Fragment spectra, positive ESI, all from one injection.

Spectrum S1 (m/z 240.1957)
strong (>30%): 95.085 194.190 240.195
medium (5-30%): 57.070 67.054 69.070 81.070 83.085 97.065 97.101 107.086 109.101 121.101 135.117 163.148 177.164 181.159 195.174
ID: Ion formula C14H26NO2+; adduct and structure open. (p = 1.00). Eluted at 4.9 min.
Fragment ions: m/z 57.070 C4H9+; m/z 67.054 C5H7+; m/z 69.070 C5H9+; m/z 81.070 C6H9+; m/z 83.085 C6H11+; m/z 95.085 C7H11+; m/z 97.065 C6H9O+; m/z 97.101 C7H13+; m/z 107.086 C8H11+; m/z 109.101 C8H13+; m/z 121.101 C9H13+; m/z 135.117 C10H15+; m/z 163.148 C12H19+ (C2H7NO2 lost); m/z 177.164 C13H21+ (CH5NO2 lost); m/z 181.159 C12H21O+ (C2H5NO lost); m/z 194.190 C13H24N+ (CH2O2 lost); m/z 195.174 C13H23O+ (CH3NO lost); m/z 240.195 C14H26NO2+ precursor

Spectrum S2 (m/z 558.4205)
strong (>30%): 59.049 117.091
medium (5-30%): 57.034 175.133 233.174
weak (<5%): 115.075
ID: C27H56O10, seen as [M+NH4]+; assigned to PPG (9), CC(O)COC(C)COC(C)COC(C)COC(C)COC(C)COC(C)COC(C)COC(C)CO. Likely class: Organooxygen compounds. (p = 0.97). Eluted at 5.2 min.
Chance of each structure for C27H56O10 [M+NH4]+: PPG (9), CC(O)COC(C)COC(C)COC(C)COC(C)COC(C)COC(C)COC(C)COC(C)CO: 0.97; none of these: 0.03
Fragment ions: m/z 57.034 C3H5O+; m/z 59.049 C3H7O+; m/z 115.075 C6H11O2+; m/z 117.091 C6H13O2+; m/z 175.133 C9H19O3+; m/z 233.174 C12H25O4+

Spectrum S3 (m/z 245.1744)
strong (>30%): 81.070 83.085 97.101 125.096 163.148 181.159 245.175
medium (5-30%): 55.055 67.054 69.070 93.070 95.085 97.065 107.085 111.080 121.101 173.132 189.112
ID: Level 2: Brassylic acid | C13H24O4 | [M+H]+ | O=C(O)CCCCCCCCCCCC(=O)O Shorthand FA 13:1;O2. Chain isomers are possible. Belongs to Lipids and lipid-like molecules / Fatty Acyls. Eluted at 5.1 min.
Fragment ions: m/z 55.055 C4H7+; m/z 67.054 C5H7+; m/z 69.070 C5H9+; m/z 81.070 C6H9+; m/z 83.085 C6H11+; m/z 93.070 C7H9+; m/z 95.085 C7H11+; m/z 97.065 C6H9O+; m/z 97.101 C7H13+; m/z 107.085 C8H11+; m/z 111.080 C7H11O+; m/z 121.101 C9H13+; m/z 125.096 C8H13O+; m/z 163.148 C12H19+ (CH6O4 lost); m/z 173.132 C13H17+ (H8O4 lost); m/z 181.159 C12H21O+ (CH2O2 + H2O lost); m/z 245.175 C13H25O4+ precursor

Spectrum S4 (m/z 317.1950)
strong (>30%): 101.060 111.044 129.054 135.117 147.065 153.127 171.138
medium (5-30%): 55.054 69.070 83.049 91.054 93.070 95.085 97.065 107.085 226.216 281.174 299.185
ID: Ion formula C16H29O6+; adduct and structure open. (p = 1.00). Eluted at 5.1 min.
Fragment ions: m/z 55.054 C4H7+; m/z 69.070 C5H9+; m/z 83.049 C5H7O+; m/z 91.054 C7H7+; m/z 93.070 C7H9+; m/z 95.085 C7H11+; m/z 97.065 C6H9O+; m/z 101.060 C5H9O2+; m/z 107.085 C8H11+; m/z 111.044 C6H7O2+; m/z 129.054 C6H9O3+; m/z 135.117 C10H15+; m/z 147.065 C6H11O4+; m/z 153.127 C10H17O+; m/z 171.138 C10H19O2+; m/z 281.174 C16H25O4+ (2 H2O lost); m/z 299.185 C16H27O5+ (H2O lost)

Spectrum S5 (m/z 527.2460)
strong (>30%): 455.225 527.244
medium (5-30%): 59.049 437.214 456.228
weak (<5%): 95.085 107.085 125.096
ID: No confident match or formula. Eluted at 5.2 min.

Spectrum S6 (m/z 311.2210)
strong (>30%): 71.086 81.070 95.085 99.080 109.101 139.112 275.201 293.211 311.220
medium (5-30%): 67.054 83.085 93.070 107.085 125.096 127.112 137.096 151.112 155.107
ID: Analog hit: 8-hydroxy-8-(3-octyloxiran-2-yl)octanoic acid | CCCCCCCCC1OC1C(O)CCCCCCC(=O)O | [M+H-H2O]+ | delta +13.9793 | +O -H2. That gives C18H31O4+. Likely change: CH2 oxidized to a carbonyl. The scaffold is a hypothesis. Eluted at 4.9 min.
Fragment ions: m/z 67.054 C5H7+; m/z 71.086 C5H11+; m/z 81.070 C6H9+; m/z 83.085 C6H11+; m/z 93.070 C7H9+; m/z 95.085 C7H11+; m/z 99.080 C6H11O+; m/z 107.085 C8H11+; m/z 109.101 C8H13+; m/z 125.096 C8H13O+; m/z 137.096 C9H13O+; m/z 151.112 C10H15O+; m/z 155.107 C9H15O2+; m/z 275.201 C18H27O2+ (2 H2O lost); m/z 293.211 C18H29O3+ (H2O lost); m/z 311.220 C18H31O4+ precursor

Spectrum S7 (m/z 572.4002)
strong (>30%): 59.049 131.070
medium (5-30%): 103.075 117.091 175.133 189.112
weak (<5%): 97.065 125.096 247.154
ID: Ion C27H58NO11+, likely [M+NH4]+ of C27H54O11; structure open. (p = 0.96). Eluted at 5.2 min.
Chance of each structure for C27H54O11 [M+NH4]+: CC(O)COC(C)COC(C)COC(C)COC(C)COC(C)COC(C)COC(C)COC(C)C(=O)O (in silico): 0.10; CC(O)COC(C)COC(C)COC(C)C(=O)OC(C)COC(C)COC(C)COC(C)COC(C)CO: 0.08; CC(O)COC(C)COC(C)COC(C)COC(C)COC(C)COC(C)COC(C)COCCC(=O)O: 0.07; none of these: 0.75
Fragment ions: m/z 59.049 C3H7O+; m/z 103.075 C5H11O2+; m/z 117.091 C6H13O2+; m/z 125.096 C8H13O+; m/z 131.070 C6H11O3+; m/z 175.133 C9H19O3+; m/z 189.112 C9H17O4+

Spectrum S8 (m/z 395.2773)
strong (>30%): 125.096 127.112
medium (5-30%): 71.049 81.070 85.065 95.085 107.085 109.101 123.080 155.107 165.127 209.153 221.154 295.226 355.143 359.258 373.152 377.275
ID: Ion formula C23H39O5+; adduct and structure open. (p = 0.98). Eluted at 5.1 min.
Fragment ions: m/z 71.049 C4H7O+; m/z 81.070 C6H9+; m/z 85.065 C5H9O+; m/z 95.085 C7H11+; m/z 107.085 C8H11+; m/z 109.101 C8H13+; m/z 123.080 C8H11O+; m/z 125.096 C8H13O+; m/z 127.112 C8H15O+; m/z 155.107 C9H15O2+; m/z 165.127 C11H17O+; m/z 209.153 C13H21O2+; m/z 221.154 C14H21O2+; m/z 295.226 C18H31O3+; m/z 359.258 C23H35O3+ (2 H2O lost)

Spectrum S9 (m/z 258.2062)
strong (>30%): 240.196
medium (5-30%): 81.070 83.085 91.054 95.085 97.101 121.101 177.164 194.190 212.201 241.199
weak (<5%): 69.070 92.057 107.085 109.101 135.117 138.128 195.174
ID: Ion C14H28NO3+, likely [M+H]+ of C14H27NO3; structure open. Likely class: Fatty Acyls. (p = 0.98). Eluted at 4.9 min.
Chance of each structure for C14H27NO3 [M+H]+: 14-amino-14-oxotetradecanoic acid, NC(=O)CCCCCCCCCCCCC(=O)O (in silico): 0.16; none of these: 0.84
Fragment ions: m/z 69.070 C5H9+; m/z 81.070 C6H9+; m/z 83.085 C6H11+; m/z 91.054 C7H7+; m/z 95.085 C7H11+; m/z 97.101 C7H13+; m/z 121.101 C9H13+; m/z 177.164 C13H21+ (CH7NO3 lost); m/z 194.190 C13H24N+ (CH2O2 + H2O lost); m/z 195.174 C13H23O+ (CH5NO2 lost); m/z 212.201 C13H26NO+ (CH2O2 lost); m/z 240.196 C14H26NO2+ (H2O lost)

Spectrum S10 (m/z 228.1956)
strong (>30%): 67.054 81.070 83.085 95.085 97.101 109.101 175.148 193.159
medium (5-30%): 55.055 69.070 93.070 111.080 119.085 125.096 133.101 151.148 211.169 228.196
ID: Ion formula C13H26NO2+; adduct and structure open. Likely class: Fatty Acyls. (p = 1.00). Eluted at 4.9 min.
Fragment ions: m/z 55.055 C4H7+; m/z 67.054 C5H7+; m/z 69.070 C5H9+; m/z 81.070 C6H9+; m/z 83.085 C6H11+; m/z 93.070 C7H9+; m/z 95.085 C7H11+; m/z 97.101 C7H13+; m/z 109.101 C8H13+; m/z 111.080 C7H11O+; m/z 119.085 C9H11+; m/z 125.096 C8H13O+; m/z 133.101 C10H13+ (C3H13NO2 lost); m/z 151.148 C11H19+ (C2H7NO2 lost); m/z 175.148 C13H19+ (2 H2O + NH3 lost); m/z 193.159 C13H21O+ (H2O + NH3 lost); m/z 211.169 C13H23O2+ (NH3 lost); m/z 228.196 C13H26NO2+ precursor

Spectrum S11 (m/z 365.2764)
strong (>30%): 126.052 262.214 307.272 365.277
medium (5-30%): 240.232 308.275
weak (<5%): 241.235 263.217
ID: Lauramidopropyl betaine, CCCCCCCCCCCC(=O)NCCC[N+](C)(C)CC(=O)[O-] or a close isomer (C19H38N2O3, [M+Na]+). Likely class: Carboxylic acids and derivatives. (p = 0.94). Eluted at 5.1 min.
Chance of each structure for C19H38N2O3 [M+Na]+: Lauramidopropyl betaine, CCCCCCCCCCCC(=O)NCCC[N+](C)(C)CC(=O)[O-]: 0.94; none of these: 0.06
Fragment ions: m/z 126.052 C4H9NNaO2+; m/z 240.232 C15H30NO+; m/z 262.214 C15H29NNaO+; m/z 307.272 C17H36N2NaO+ (C2H2O2 lost); m/z 365.277 C19H38N2NaO3+ precursor

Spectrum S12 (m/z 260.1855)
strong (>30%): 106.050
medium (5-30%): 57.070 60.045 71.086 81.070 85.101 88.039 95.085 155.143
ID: [M+H]+ of Ser-C10:0 (C13H25NO4); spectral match. OC(=O)C(CO)NC(=O)CCCCCCCCC. Eluted at 4.9 min.
Fragment ions: m/z 57.070 C4H9+ (piece *CCCC); m/z 60.045 C2H6NO+; m/z 71.086 C5H11+ (piece *CCCCC); m/z 81.070 C6H9+; m/z 85.101 C6H13+ (piece *CCCCCC); m/z 88.039 C3H6NO2+; m/z 95.085 C7H11+; m/z 106.050 C3H8NO3+; m/z 155.143 C10H19O+ (piece *C(=O)CCCCCCCCC)

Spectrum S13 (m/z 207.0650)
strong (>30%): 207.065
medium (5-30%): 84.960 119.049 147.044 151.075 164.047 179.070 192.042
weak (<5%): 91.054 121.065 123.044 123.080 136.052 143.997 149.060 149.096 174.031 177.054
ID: Ion C11H11O4+, likely [M+H]+ of C11H10O4; structure open. (p = 0.97). Eluted at 4.8 min.
Fragment ions: m/z 91.054 C7H7+; m/z 119.049 C8H7O+ (C3H4O3 lost); m/z 121.065 C8H9O+ (C3H2O3 lost); m/z 123.044 C7H7O2+ (C4H4O2 lost); m/z 123.080 C8H11O+ (C3O3 lost); m/z 136.052 C8H8O2+•; m/z 147.044 C9H7O2+ (C2H4O2 lost); m/z 149.060 C9H9O2+ (C2H2O2 lost); m/z 151.075 C9H11O2+ (C2O2 lost); m/z 164.047 C9H8O3+•; m/z 174.031 C10H6O3+•; m/z 177.054 C10H9O3+ (CH2O lost); m/z 179.070 C10H11O3+ (CO lost); m/z 192.042 C10H8O4+•; m/z 207.065 C11H11O4+ precursor

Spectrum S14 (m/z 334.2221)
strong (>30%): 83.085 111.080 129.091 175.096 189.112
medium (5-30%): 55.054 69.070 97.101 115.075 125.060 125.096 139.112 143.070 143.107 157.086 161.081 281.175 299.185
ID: Ion C16H32NO6+, likely [M+NH4]+ of C16H28O6; structure open. (p = 0.97). Eluted at 5.0 min.
Fragment ions: m/z 55.054 C4H7+; m/z 69.070 C5H9+; m/z 83.085 C6H11+; m/z 97.101 C7H13+; m/z 111.080 C7H11O+; m/z 115.075 C6H11O2+; m/z 125.060 C7H9O2+; m/z 125.096 C8H13O+; m/z 129.091 C7H13O2+; m/z 139.112 C9H15O+; m/z 143.070 C7H11O3+; m/z 143.107 C8H15O2+; m/z 157.086 C8H13O3+; m/z 161.081 C7H13O4+; m/z 175.096 C8H15O4+; m/z 189.112 C9H17O4+; m/z 281.175 C16H25O4+ (2 H2O + NH3 lost); m/z 299.185 C16H27O5+ (H2O + NH3 lost)

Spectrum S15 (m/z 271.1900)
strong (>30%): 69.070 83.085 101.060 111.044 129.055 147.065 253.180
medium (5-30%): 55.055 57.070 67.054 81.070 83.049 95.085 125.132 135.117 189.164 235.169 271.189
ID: Ion formula C15H27O4+; adduct and structure open. (p = 0.99). Eluted at 4.8 min.
Chance of each structure for C15H26O4 [M+H]+: 6-[(Z)-non-3-enoxy]-6-oxohexanoic acid, CCCCCC=CCCOC(=O)CCCCC(=O)O: 0.23; 1,8-dioxacycloheptadecane-2,7-dione, O=C1CCCCC(=O)OCCCCCCCCCO1: 0.07; none of these: 0.70
Fragment ions: m/z 55.055 C4H7+; m/z 57.070 C4H9+; m/z 67.054 C5H7+; m/z 69.070 C5H9+; m/z 81.070 C6H9+; m/z 83.049 C5H7O+; m/z 83.085 C6H11+; m/z 95.085 C7H11+; m/z 101.060 C5H9O2+; m/z 111.044 C6H7O2+; m/z 125.132 C9H17+; m/z 129.055 C6H9O3+; m/z 135.117 C10H15+; m/z 147.065 C6H11O4+; m/z 189.164 C14H21+ (CH6O4 lost); m/z 235.169 C15H23O2+ (2 H2O lost); m/z 253.180 C15H25O3+ (H2O lost); m/z 271.189 C15H27O4+ precursor

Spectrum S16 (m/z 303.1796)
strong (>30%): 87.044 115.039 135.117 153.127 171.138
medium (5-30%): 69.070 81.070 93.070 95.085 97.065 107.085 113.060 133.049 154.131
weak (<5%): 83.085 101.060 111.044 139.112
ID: Ion C15H27O6+, likely [M+H]+ of C15H26O6; structure open. (p = 0.80). Eluted at 4.8 min.
Fragment ions: m/z 69.070 C5H9+; m/z 81.070 C6H9+; m/z 83.085 C6H11+; m/z 87.044 C4H7O2+; m/z 93.070 C7H9+; m/z 95.085 C7H11+; m/z 97.065 C6H9O+; m/z 101.060 C5H9O2+; m/z 107.085 C8H11+; m/z 111.044 C6H7O2+; m/z 113.060 C6H9O2+; m/z 115.039 C5H7O3+; m/z 133.049 C5H9O4+; m/z 135.117 C10H15+; m/z 139.112 C9H15O+; m/z 153.127 C10H17O+; m/z 171.138 C10H19O2+

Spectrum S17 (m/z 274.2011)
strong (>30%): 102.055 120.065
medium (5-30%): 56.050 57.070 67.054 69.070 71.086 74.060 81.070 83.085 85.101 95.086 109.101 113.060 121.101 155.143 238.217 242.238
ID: Ion C14H28NO4+, likely [M+H]+ of C14H27NO4; structure open. Likely class: Carboxylic acids and derivatives. (p = 0.99). Eluted at 5.1 min.
Fragment ions: m/z 56.050 C3H6N+; m/z 57.070 C4H9+; m/z 67.054 C5H7+; m/z 69.070 C5H9+; m/z 71.086 C5H11+; m/z 74.060 C3H8NO+; m/z 81.070 C6H9+; m/z 83.085 C6H11+; m/z 85.101 C6H13+; m/z 95.086 C7H11+; m/z 102.055 C4H8NO2+; m/z 109.101 C8H13+; m/z 113.060 C6H9O2+; m/z 120.065 C4H10NO3+; m/z 121.101 C9H13+; m/z 155.143 C10H19O+

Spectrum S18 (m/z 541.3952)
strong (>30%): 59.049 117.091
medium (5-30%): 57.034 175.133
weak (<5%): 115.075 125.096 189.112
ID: PPG (9), C27H56O10, [M+H]+, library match (level 2). SMILES CC(O)COC(C)COC(C)COC(C)COC(C)COC(C)COC(C)COC(C)COC(C)CO. Compound class: Organic oxygen compounds / Organooxygen compounds. Eluted at 5.2 min.
Fragment ions: m/z 57.034 C3H5O+; m/z 59.049 C3H7O+; m/z 115.075 C6H11O2+; m/z 117.091 C6H13O2+; m/z 175.133 C9H19O3+

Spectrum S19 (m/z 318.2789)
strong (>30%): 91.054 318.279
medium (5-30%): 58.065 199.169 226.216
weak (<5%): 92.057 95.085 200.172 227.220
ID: Ion C21H36NO+, likely [M]+ of C21H36NO; structure open. Likely class: Benzene and substituted derivatives. (p = 0.92). Eluted at 4.9 min.
Chance of each structure for C21H36NO [M]+: CC(=O)CCCCCCCCCC[N+](C)(C)Cc1ccccc1 (in silico): 0.23; none of these: 0.77
Fragment ions: m/z 58.065 C3H8N+; m/z 91.054 C7H7+; m/z 95.085 C7H11+; m/z 226.216 C14H28NO+ (C7H8 lost); m/z 318.279 C21H36NO+ precursor

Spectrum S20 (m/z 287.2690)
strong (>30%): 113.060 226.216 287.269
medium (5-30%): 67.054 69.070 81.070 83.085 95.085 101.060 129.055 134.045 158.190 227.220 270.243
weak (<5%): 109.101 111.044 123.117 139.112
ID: Ion C16H35N2O2+, likely [M+H]+ of C16H34N2O2; structure open. (p = 0.75). Eluted at 5.0 min.
Fragment ions: m/z 67.054 C5H7+; m/z 69.070 C5H9+; m/z 81.070 C6H9+; m/z 83.085 C6H11+; m/z 95.085 C7H11+; m/z 101.060 C5H9O2+; m/z 109.101 C8H13+; m/z 111.044 C6H7O2+; m/z 113.060 C6H9O2+; m/z 123.117 C9H15+; m/z 158.190 C10H24N+; m/z 226.216 C14H28NO+ (C2H7NO lost); m/z 270.243 C16H32NO2+ (NH3 lost); m/z 287.269 C16H35N2O2+ precursor

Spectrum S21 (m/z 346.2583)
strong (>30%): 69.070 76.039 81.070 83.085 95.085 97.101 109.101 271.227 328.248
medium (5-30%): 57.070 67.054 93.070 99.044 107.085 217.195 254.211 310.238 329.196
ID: Ion C18H36NO5+, likely [M+H]+ of C18H35NO5; structure open. Likely class: Carboxylic acids and derivatives. (p = 0.93). Eluted at 4.9 min.
Fragment ions: m/z 57.070 C4H9+; m/z 67.054 C5H7+; m/z 69.070 C5H9+; m/z 76.039 C2H6NO2+; m/z 81.070 C6H9+; m/z 83.085 C6H11+; m/z 93.070 C7H9+; m/z 95.085 C7H11+; m/z 97.101 C7H13+; m/z 99.044 C5H7O2+; m/z 107.085 C8H11+; m/z 109.101 C8H13+; m/z 217.195 C16H25+; m/z 254.211 C15H28NO2+ (C3H8O3 lost); m/z 271.227 C16H31O3+ (C2H5NO2 lost); m/z 310.238 C18H32NO3+ (2 H2O lost); m/z 328.248 C18H34NO4+ (H2O lost)

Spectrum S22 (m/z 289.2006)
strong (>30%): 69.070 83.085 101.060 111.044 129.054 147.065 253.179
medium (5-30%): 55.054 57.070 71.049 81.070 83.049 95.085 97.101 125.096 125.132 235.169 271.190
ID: Ion C15H29O5+, likely [M+H]+ of C15H28O5; structure open. (p = 0.99). Eluted at 4.8 min.
Chance of each structure for C15H28O5 [M+H]+: 6-(9-hydroxynonoxy)-6-oxohexanoic acid, O=C(O)CCCCC(=O)OCCCCCCCCCO: 0.25; none of these: 0.75
Fragment ions: m/z 55.054 C4H7+; m/z 57.070 C4H9+; m/z 69.070 C5H9+; m/z 71.049 C4H7O+; m/z 81.070 C6H9+; m/z 83.049 C5H7O+; m/z 83.085 C6H11+; m/z 95.085 C7H11+; m/z 97.101 C7H13+; m/z 101.060 C5H9O2+; m/z 111.044 C6H7O2+; m/z 125.096 C8H13O+; m/z 125.132 C9H17+; m/z 129.054 C6H9O3+; m/z 147.065 C6H11O4+; m/z 235.169 C15H23O2+ (3 H2O lost); m/z 253.179 C15H25O3+ (2 H2O lost); m/z 271.190 C15H27O4+ (H2O lost)

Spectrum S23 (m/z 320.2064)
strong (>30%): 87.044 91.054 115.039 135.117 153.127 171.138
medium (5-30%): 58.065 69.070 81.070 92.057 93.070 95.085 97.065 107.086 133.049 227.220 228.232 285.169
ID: Ion formula C15H30NO6+; adduct and structure open. (p = 1.00). Eluted at 4.9 min.
Fragment ions: m/z 69.070 C5H9+; m/z 81.070 C6H9+; m/z 87.044 C4H7O2+; m/z 91.054 C7H7+; m/z 93.070 C7H9+; m/z 95.085 C7H11+; m/z 97.065 C6H9O+; m/z 107.086 C8H11+; m/z 115.039 C5H7O3+; m/z 133.049 C5H9O4+; m/z 135.117 C10H15+; m/z 153.127 C10H17O+; m/z 171.138 C10H19O2+; m/z 285.169 C15H25O5+ (H2O + NH3 lost)

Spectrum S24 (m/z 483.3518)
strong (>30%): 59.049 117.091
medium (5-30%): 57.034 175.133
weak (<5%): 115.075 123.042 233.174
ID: [M+H]+, C24H50O9, CC(O)COC(C)COC(C)COC(C)COC(C)COC(C)COC(C)COC(C)CO, PPG (8) [level 2]. (Organooxygen compounds). Eluted at 4.8 min.
Fragment ions: m/z 57.034 C3H5O+; m/z 59.049 C3H7O+; m/z 115.075 C6H11O2+; m/z 117.091 C6H13O2+; m/z 175.133 C9H19O3+; m/z 233.174 C12H25O4+

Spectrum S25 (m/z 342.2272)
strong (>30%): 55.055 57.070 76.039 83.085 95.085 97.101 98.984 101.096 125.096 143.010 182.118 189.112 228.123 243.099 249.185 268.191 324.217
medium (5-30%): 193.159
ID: Ion formula C18H32NO5+; adduct and structure open. (p = 0.97). Eluted at 4.9 min.
Fragment ions: m/z 55.055 C4H7+; m/z 57.070 C4H9+; m/z 76.039 C2H6NO2+; m/z 83.085 C6H11+; m/z 95.085 C7H11+; m/z 97.101 C7H13+; m/z 101.096 C6H13O+; m/z 125.096 C8H13O+; m/z 182.118 C10H16NO2+; m/z 189.112 C9H17O4+; m/z 193.159 C13H21O+; m/z 228.123 C11H18NO4+; m/z 249.185 C16H25O2+ (C2H7NO3 lost); m/z 268.191 C15H26NO3+ (C3H6O2 lost); m/z 324.217 C18H30NO4+ (H2O lost)

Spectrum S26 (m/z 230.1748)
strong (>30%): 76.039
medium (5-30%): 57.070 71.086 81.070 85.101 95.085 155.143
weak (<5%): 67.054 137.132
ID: Gly-C10:0, C12H23NO3, [M+H]+, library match (level 2). SMILES CCCCCCCCCC(=O)NCC(=O)O. (Organic acids and derivatives / Carboxylic acids and derivatives). Eluted at 5.2 min.
Fragment ions: m/z 57.070 C4H9+ (piece *CCCC); m/z 67.054 C5H7+; m/z 71.086 C5H11+ (piece *CCCCC); m/z 76.039 C2H6NO2+; m/z 81.070 C6H9+; m/z 85.101 C6H13+ (piece *CCCCCC); m/z 95.085 C7H11+; m/z 137.132 C10H17+ (C2H7NO3 lost); m/z 155.143 C10H19O+ (piece *C(=O)CCCCCCCCC)

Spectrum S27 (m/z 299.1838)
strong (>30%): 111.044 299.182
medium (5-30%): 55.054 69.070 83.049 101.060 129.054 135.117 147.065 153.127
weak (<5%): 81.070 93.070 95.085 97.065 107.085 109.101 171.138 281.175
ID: Not annotated. Eluted at 5.1 min.

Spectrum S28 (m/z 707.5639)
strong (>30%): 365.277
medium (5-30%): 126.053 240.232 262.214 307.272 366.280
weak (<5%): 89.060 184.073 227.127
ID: Ion formula C38H76N4NaO6+; adduct and structure open. Likely class: Carboxylic acids and derivatives. (p = 0.98). Eluted at 5.1 min.
Fragment ions: m/z 126.053 C4H9NNaO2+; m/z 240.232 C15H30NO+; m/z 262.214 C15H29NNaO+; m/z 307.272 C17H36N2NaO+; m/z 365.277 C19H38N2NaO3+

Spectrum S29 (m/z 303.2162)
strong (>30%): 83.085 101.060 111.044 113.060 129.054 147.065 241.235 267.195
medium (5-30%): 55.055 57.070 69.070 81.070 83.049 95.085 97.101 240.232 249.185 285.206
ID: Ion C16H31O5+, likely [M+H]+ of C16H30O5; structure open. (p = 0.94). Eluted at 5.2 min.
Fragment ions: m/z 55.055 C4H7+; m/z 57.070 C4H9+; m/z 69.070 C5H9+; m/z 81.070 C6H9+; m/z 83.049 C5H7O+; m/z 83.085 C6H11+; m/z 95.085 C7H11+; m/z 97.101 C7H13+; m/z 101.060 C5H9O2+; m/z 111.044 C6H7O2+; m/z 113.060 C6H9O2+; m/z 129.054 C6H9O3+; m/z 147.065 C6H11O4+; m/z 249.185 C16H25O2+ (3 H2O lost); m/z 267.195 C16H27O3+ (2 H2O lost); m/z 285.206 C16H29O4+ (H2O lost)

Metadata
Source given for the study: built environment
Acquired on: Q Exactive
Study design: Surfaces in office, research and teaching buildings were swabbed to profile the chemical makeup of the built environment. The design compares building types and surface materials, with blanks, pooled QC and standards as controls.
Material: metal surface swab
Method: C18 positive ESI Q Exactive Plus
Surface location: stair_handrail
Setting: research building
Extract: 50% ethanol
Dataset: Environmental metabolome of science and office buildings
